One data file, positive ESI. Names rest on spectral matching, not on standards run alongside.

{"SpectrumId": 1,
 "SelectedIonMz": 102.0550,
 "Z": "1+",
 "msms": [[85.0285,1000,"C4H5O2+"],[102.0551,174,"precursor"],[84.0445,116,"C4H6NO+"],[57.0337,113,"C3H5O+"],[58.0654,73,"C3H8N+"],[56.0497,43,"C3H6N+"],[74.0601,26],[74.0237,16],[74.0965,15]]}
-> The ion is C4H8NO2+. (p = 1.00). Eluted at 144 s.

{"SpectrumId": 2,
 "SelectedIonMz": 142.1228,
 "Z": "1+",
 "msms": [[142.1229,1000,"precursor"],[84.0809,261,"C5H10N+"],[58.0654,136,"C3H8N+"],[124.1123,105,"C8H14N+"],[99.0807,19,"C6H11O+"],[96.0809,16,"C6H10N+"],[140.1070,9],[111.0807,9],[97.0650,6],[98.0966,6],[82.0652,6],[68.0497,6],[70.0653,5]]}
-> The ion is C8H16NO+. (p = 1.00). Eluted at 132 s.

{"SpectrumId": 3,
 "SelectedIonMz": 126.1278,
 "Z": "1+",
 "msms": [[84.0809,1000,"C5H10N+"],[126.1279,364,"precursor"],[85.0887,166],[70.0652,49,"C4H8N+"],[58.0654,29],[82.0652,12]]}
-> The ion is C8H16N+. Class: Organonitrogen compounds. (p = 1.00). Eluted at 138 s.
Chance of each structure for C8H16N [M]+: 0.40 dimethyl-bis(prop-2-enyl)azanium, C=CC[N+](C)(C)CC=C; 0.60 other

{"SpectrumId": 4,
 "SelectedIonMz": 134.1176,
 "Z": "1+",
 "msms": [[98.0966,1000,"C6H12N+"],[134.1177,690,"precursor"],[116.1072,384,"C6H14NO+"],[58.0654,138,"C3H8N+"],[79.0544,104],[106.0653,76],[72.0809,64],[56.0497,40,"C3H6N+"],[70.0653,36,"C4H8N+"],[59.0494,34,"C3H7O+"],[74.0602,31],[81.0700,29,"C6H9+"],[106.0734,24],[92.0707,23]]}
-> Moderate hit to Diisopropanolamine, CC(O)CNCC(C)O; C6H15NO2 as [M+H]+. The formula is firmer than the structure. Eluted at 126 s.

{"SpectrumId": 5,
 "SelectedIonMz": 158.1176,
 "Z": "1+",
 "msms": [[100.0759,1000,"C5H10NO+"],[158.1176,673,"precursor"],[102.0914,145,"C5H12NO+"],[144.0015,88],[58.0654,67,"C3H8N+"],[129.9860,57],[83.0855,42,"C6H11+"],[140.1072,35],[98.0967,35],[57.0701,33],[141.0008,33],[115.9702,32],[126.0914,30],[88.0758,27]]}
-> The ion is C8H16NO2+. (p = 0.99). Eluted at 124 s.

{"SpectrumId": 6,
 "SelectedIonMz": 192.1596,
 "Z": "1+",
 "msms": [[192.1596,1000,"precursor"],[174.1490,654,"C9H20NO2+"],[156.1384,144,"C9H18NO+"],[98.0965,105,"C6H12N+"],[116.1071,69,"C6H14NO+"],[59.0493,20,"C3H7O+"],[114.0915,14,"C6H12NO+"],[134.1176,10],[138.1279,9,"C9H16N+"],[81.0699,7,"C6H9+"]]}
-> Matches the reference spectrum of Triisopropanolamine. Formula C9H21NO3, ion [M+H]+, structure CC(O)CN(CC(C)O)CC(C)O. Eluted at 130 s.

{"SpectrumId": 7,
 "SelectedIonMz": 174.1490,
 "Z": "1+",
 "msms": [[174.1490,1000,"precursor"],[156.1385,117,"C9H18NO+"],[98.0966,95,"C6H12N+"],[116.1072,60,"C6H14NO+"],[160.0128,49],[132.0810,26],[59.0494,23,"C3H7O+"],[114.0916,13,"C6H12NO+"],[159.9847,12],[58.0654,11,"C3H8N+"],[116.9663,11],[159.0134,10],[138.1279,10,"C9H16N+"],[81.0700,9,"C6H9+"]]}
-> The ion is C9H20NO2+. (p = 0.98) May be an in-source fragment of scan 6. Eluted at 129 s.

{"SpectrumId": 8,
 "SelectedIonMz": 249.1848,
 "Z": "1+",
 "msms": [[231.1747,1000,"C16H23O+"],[249.1851,799,"precursor"],[161.0964,526,"C11H13O+"],[133.1014,134,"C10H13+"],[165.1277,130,"C11H17O+"],[189.1276,126,"C13H17O+"],[189.1638,123,"C14H21+"],[191.1433,113,"C13H19O+"],[175.1480,106,"C13H19+"],[147.1169,105,"C11H15+"],[231.1378,99],[121.1014,91,"C9H13+"],[203.1434,89,"C14H19O+"],[207.1745,87,"C14H23O+"]]}
-> Likely formula C16H24O2 ([M+H]+, ion C16H25O2+). (p = 0.79). Eluted at 80 s.

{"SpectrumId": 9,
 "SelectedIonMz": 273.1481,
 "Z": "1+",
 "msms": [[213.1277,1000,"C15H17O+"],[157.1014,696,"C12H13+"],[185.1328,556,"C14H17+"],[241.1225,493,"C16H17O2+"],[105.0701,490,"C8H9+"],[255.1743,397],[143.0858,321,"C11H11+"],[273.1493,286,"precursor"],[69.0337,279,"C4H5O+"],[227.1068,202,"C15H15O2+"],[195.1169,162,"C15H15+"],[227.1796,161],[255.1379,140,"C17H19O2+"],[171.1172,130,"C13H15+"]]}
-> The ion is C17H21O3+. (p = 0.99). Eluted at 122 s.

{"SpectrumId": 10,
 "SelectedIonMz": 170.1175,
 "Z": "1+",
 "msms": [[170.1177,1000,"precursor"],[112.0759,723,"C6H10NO+"],[152.1072,314,"C9H14NO+"],[110.0966,69,"C7H12N+"],[113.0599,54,"C6H9O2+"],[58.0654,42,"C3H8N+"],[94.0653,41,"C6H8N+"],[92.0496,33,"C6H6N+"],[152.0708,33],[72.0809,31,"C4H10N+"],[128.1072,29,"C7H14NO+"],[134.0967,26],[113.0837,26],[93.0571,25]]}
-> Likely formula C9H15NO2 ([M+H]+, ion C9H16NO2+). (p = 0.85). Eluted at 141 s.

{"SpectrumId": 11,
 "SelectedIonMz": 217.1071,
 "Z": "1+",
 "msms": [[155.0704,1000,"C8H11O3+"],[217.1067,659,"precursor"],[111.0442,263,"C6H7O2+"],[173.0811,234,"C8H13O4+"],[83.0493,81,"C5H7O+"],[129.0547,70,"C6H9O3+"],[83.0856,65,"C6H11+"],[101.0598,61,"C5H9O2+"],[199.0968,53,"C10H15O4+"],[85.0648,48,"C5H9O+"],[87.0442,44,"C4H7O2+"],[127.0755,38],[55.0545,36],[89.0599,36]]}
-> The ion is C10H17O5+. (p = 0.90). Eluted at 72 s.

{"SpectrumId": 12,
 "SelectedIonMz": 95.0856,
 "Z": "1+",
 "msms": [[95.0856,1000,"precursor"],[67.0544,770,"C5H7+"],[55.0545,185,"C4H7+"],[93.0700,114],[53.0389,63,"C4H5+"],[65.0388,41,"C5H5+"],[77.0386,24],[91.0543,15],[55.0182,12],[62.9901,9],[51.0232,8],[80.0622,8],[58.9329,8]]}
-> The ion is C7H11+. (p = 1.00). Eluted at 76 s.

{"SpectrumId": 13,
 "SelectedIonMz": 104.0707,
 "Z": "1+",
 "msms": [[74.0602,1000,"C3H8NO+"],[86.0602,839,"C4H8NO+"],[58.0654,754,"C3H8N+"],[104.0708,511,"precursor"],[56.0498,321,"C3H6N+"],[72.0445,252,"C3H6NO+"],[60.0447,176,"C2H6NO+"],[61.0399,158],[61.0286,150,"C2H5O2+"],[87.0636,146],[62.9293,107],[87.0329,96],[59.0494,93,"C3H7O+"],[61.0109,72]]}
-> Likely formula C4H9NO2 ([M+H]+, ion C4H10NO2+). (p = 0.98). Eluted at 148 s.
Chance of each structure for C4H9NO2 [M+H]+: 0.07 [3-(hydroxymethyl)aziridin-2-yl]methanol, OCC1NC1CO; 0.05 2-(2-hydroxyethylamino)acetaldehyde, O=CCNCCO; 0.88 other

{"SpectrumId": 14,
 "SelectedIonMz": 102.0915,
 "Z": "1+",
 "msms": [[102.0915,1000,"precursor"],[58.0654,173,"C3H8N+"],[74.0601,48,"C3H8NO+"],[74.0965,34,"C4H12N+"],[57.0701,24,"C4H9+"],[74.0237,12],[56.0497,12,"C3H6N+"],[85.0285,11],[84.0809,10,"C5H10N+"],[72.0809,7],[84.0447,7],[85.0649,6]]}
-> The ion is C5H12NO+. (p = 1.00). Eluted at 59 s.

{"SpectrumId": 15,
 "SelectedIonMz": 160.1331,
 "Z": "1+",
 "msms": [[86.0965,1000,"C5H12N+"],[160.1333,770,"precursor"],[145.9970,28],[131.9816,25],[116.9663,24],[115.0696,19],[130.9821,15],[117.9662,12],[131.9534,12],[114.0664,11],[142.1229,10]]}
-> The ion is C8H18NO2+. (p = 1.00). Eluted at 145 s.

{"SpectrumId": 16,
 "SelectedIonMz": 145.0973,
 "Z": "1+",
 "msms": [[86.0601,1000,"C4H8NO+"],[130.9820,575],[85.0762,211,"C4H9N2+"],[88.0871,207],[103.0867,164,"C4H11N2O+"],[114.0663,119],[117.0698,105],[116.9664,104],[71.0605,52,"C3H7N2+"],[127.0866,52,"C6H11N2O+"],[121.9661,51],[105.0700,36],[56.9650,35],[99.0553,25]]}
-> Likely formula C6H12N2O2 ([M+H]+, ion C6H13N2O2+). Class: Carboxylic acids and derivatives. (p = 0.94). Eluted at 146 s.
Chance of each structure for C6H12N2O2 [M+H]+: 0.48 N,N'-Diacetylethylenediamine, CC(=O)NCCNC(C)=O; 0.52 other

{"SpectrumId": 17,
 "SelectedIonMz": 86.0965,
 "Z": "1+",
 "msms": [[86.0965,1000,"precursor"],[58.0654,57,"C3H8N+"],[69.0700,41,"C5H9+"],[69.0337,30],[69.0085,11],[68.0497,6],[56.0498,5,"C3H6N+"]]}
-> The ion is C5H12N+. May be an in-source fragment. (p = 0.99). Eluted at 132 s.

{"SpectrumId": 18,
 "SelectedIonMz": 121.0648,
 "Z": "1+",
 "msms": [[121.0649,1000,"precursor"],[93.0701,486,"C7H9+"],[95.0493,225,"C6H7O+"],[91.0544,220,"C7H7+"],[103.0544,181,"C8H7+"],[105.0701,127],[104.9483,114],[111.0234,112],[106.9639,94],[79.0544,76,"C6H7+"],[105.0449,73],[84.9598,61],[97.0078,61],[65.0389,55,"C5H5+"]]}
-> The ion is C8H9O+. (p = 1.00). Eluted at 67 s.

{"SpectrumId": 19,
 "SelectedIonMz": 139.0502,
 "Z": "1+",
 "msms": [[139.0505,1000,"precursor"],[121.0398,552,"C6H5N2O+"],[95.0605,120,"C5H7N2+"],[97.0511,59],[93.0449,49,"C5H5N2+"],[110.0463,17],[69.0337,15],[97.0399,14,"C4H5N2O+"],[68.0496,11,"C4H6N+"],[69.0449,11],[72.0557,10],[93.0701,10],[97.0649,10],[121.0760,9]]}
-> [M+H]+ of Urocanic acid (C6H6N2O2); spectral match. O=C(O)C=Cc1cnc[nH]1. Compound class: Organoheterocyclic compounds / Azoles. Eluted at 133 s.

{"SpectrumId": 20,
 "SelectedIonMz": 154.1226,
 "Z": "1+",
 "msms": [[154.1228,1000,"precursor"],[96.0809,419,"C6H10N+"],[139.9769,41],[112.1122,30,"C7H14N+"],[95.0857,24,"C7H11+"],[110.0966,19,"C7H12N+"],[136.0396,18],[56.0498,17,"C3H6N+"],[70.0653,16],[55.0546,15],[111.0805,13],[90.9479,12],[94.0652,12],[136.1122,11]]}
-> The ion is C9H16NO+. (p = 1.00). Eluted at 137 s.

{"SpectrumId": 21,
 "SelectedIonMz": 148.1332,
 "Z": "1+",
 "msms": [[148.1334,1000,"precursor"],[86.0966,273,"C5H12N+"],[112.1122,161,"C7H14N+"],[130.1229,123,"C7H16NO+"],[72.0809,70,"C4H10N+"],[88.0759,40,"C4H10NO+"],[84.0445,28],[70.0652,27,"C4H8N+"],[58.0653,19,"C3H8N+"],[74.0964,18,"C4H12N+"],[130.0864,16],[102.0916,15,"C5H12NO+"],[112.0759,14],[102.0551,12]]}
-> Likely formula C7H17NO2 ([M+H]+, ion C7H18NO2+). Class: Organonitrogen compounds. (p = 0.99). Eluted at 121 s.
Chance of each structure for C7H17NO2 [M+H]+: 0.45 3-[methyl(propyl)amino]propane-1,2-diol, CCCN(C)CC(O)CO; 0.55 other

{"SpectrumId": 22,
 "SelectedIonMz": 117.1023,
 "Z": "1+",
 "msms": [[117.1024,1000,"precursor"],[76.0758,513,"C3H10NO+"],[59.0606,375,"C2H7N2+"],[58.0654,147,"C3H8N+"],[59.0494,92,"C3H7O+"],[100.0758,90,"C5H10NO+"],[72.0809,48,"C4H10N+"],[87.0918,32,"C4H11N2+"],[99.0917,25,"C5H11N2+"],[84.9599,25],[74.0601,24,"C3H8NO+"],[115.0544,20],[72.0445,17],[56.0498,16]]}
-> The ion is C5H13N2O+. (p = 1.00). Eluted at 151 s.

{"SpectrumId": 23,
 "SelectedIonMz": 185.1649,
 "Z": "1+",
 "msms": [[185.1650,1000,"precursor"],[112.0758,313,"C6H10NO+"],[123.1170,235,"C9H15+"],[168.1385,125,"C10H18NO+"],[58.0654,99,"C3H8N+"],[157.1015,16],[84.0809,9],[167.1181,9],[167.0816,9],[140.1070,8],[143.0856,7],[143.0023,7],[170.9973,6],[144.9975,6]]}
-> The ion is C10H21N2O+. (p = 1.00). Eluted at 146 s.

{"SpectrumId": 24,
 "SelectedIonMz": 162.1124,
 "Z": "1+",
 "msms": [[88.0759,1000,"C4H10NO+"],[162.1127,627,"precursor"],[84.9598,254],[70.0653,171,"C4H8N+"],[126.0915,139,"C7H12NO+"],[144.1022,115,"C7H14NO2+"],[143.9971,48],[102.9704,46],[86.0966,37],[104.1071,27],[134.0126,24],[116.0020,22],[129.9793,18],[144.1384,17]]}
-> The ion is C7H16NO3+. Class: Carboxylic acids and derivatives. (p = 1.00). Eluted at 132 s.

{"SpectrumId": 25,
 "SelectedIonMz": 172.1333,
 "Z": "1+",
 "msms": [[172.1334,1000,"precursor"],[114.0915,167,"C6H12NO+"],[158.0171,108],[154.1228,107,"C9H16NO+"],[96.0809,32,"C6H10N+"],[113.0837,27],[136.1123,21,"C9H14N+"],[70.0652,19,"C4H8N+"],[130.9821,19],[97.0888,15],[112.0759,13,"C6H10NO+"],[153.9980,12],[130.0864,12,"C6H12NO2+"],[84.0446,11,"C4H6NO+"]]}
-> The ion is C9H18NO2+. (p = 0.97). Eluted at 132 s.

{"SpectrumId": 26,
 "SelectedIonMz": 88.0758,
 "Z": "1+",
 "msms": [[88.0758,1000,"precursor"],[70.0653,294,"C4H8N+"],[60.0810,56,"C3H10N+"],[72.9982,53],[58.0654,35,"C3H8N+"],[56.0498,28,"C3H6N+"],[60.0447,17,"C2H6NO+"],[71.0492,15,"C4H7O+"],[61.0108,7],[71.0130,6]]}
-> Likely formula C4H9NO ([M+H]+, ion C4H10NO+). (p = 0.92). Eluted at 76 s.
Chance of each structure for C4H9NO [M+H]+: 0.06 3-iminobutan-2-ol, CC(=N)C(C)O; 0.06 4-iminobutan-2-ol, CC(O)CC=N; 0.05 4-iminobutan-1-ol, N=CCCCO; 0.83 other

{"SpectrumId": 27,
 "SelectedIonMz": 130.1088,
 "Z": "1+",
 "msms": [[60.0559,1000],[130.1089,665,"precursor"],[71.0605,330,"C3H7N2+"],[85.0510,212],[88.0871,190,"C3H10N3+"],[84.0445,111],[113.0823,100,"C4H9N4+"]]}
-> Likely formula C4H11N5 ([M+H]+, ion C4H12N5+). Class: Organonitrogen compounds. (p = 0.98). Eluted at 117 s.

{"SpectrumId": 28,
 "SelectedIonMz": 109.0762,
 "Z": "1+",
 "msms": [[109.0763,1000,"precursor"],[67.0545,107,"C5H7+"],[81.0701,58],[82.0653,23,"C5H8N+"],[94.0415,15],[79.0544,15],[81.0449,12,"C4H5N2+"],[81.0337,10],[91.0545,8],[72.9373,8],[68.0496,7,"C4H6N+"],[53.0389,6,"C4H5+"],[80.0496,6,"C5H6N+"],[90.9478,6]]}
-> The ion is C6H9N2+. Class: Diazines. (p = 1.00). Eluted at 129 s.

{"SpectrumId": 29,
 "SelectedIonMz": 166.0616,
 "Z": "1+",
 "msms": [[120.0200,1000],[138.0303,271,"C5H4N3O2+"],[119.0191,166],[106.0041,125,"C4N3O+"],[102.0091,116],[84.9598,83],[87.9935,64],[137.0297,47],[134.0352,43,"C6H4N3O+"],[69.9830,38],[124.0146,29],[105.0035,29],[152.0094,24],[132.9029,23]]}
-> Likely formula C7H7N3O2 ([M+H]+, ion C7H8N3O2+). (p = 0.90). Eluted at 102 s.

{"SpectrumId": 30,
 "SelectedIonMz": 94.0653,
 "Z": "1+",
 "msms": [[94.0653,1000,"precursor"],[66.0466,80],[53.0389,26,"C4H5+"],[57.9350,19],[92.0576,17],[77.0386,11,"C6H5+"],[65.0388,10,"C5H5+"],[67.0544,6,"C5H7+"]]}
-> The ion is C6H8N+. Class: Benzene and substituted derivatives. (p = 1.00). Eluted at 68 s.

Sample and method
Mass spectrometer: Q Exactive HF
Sample: setting: river, Luxembourg monitoring; material: river surface water; method: LC-HRMS Q Exactive HF, positive mode; extract: solid-phase extraction (HLB disk), acetonitrile/water 10:90
Title: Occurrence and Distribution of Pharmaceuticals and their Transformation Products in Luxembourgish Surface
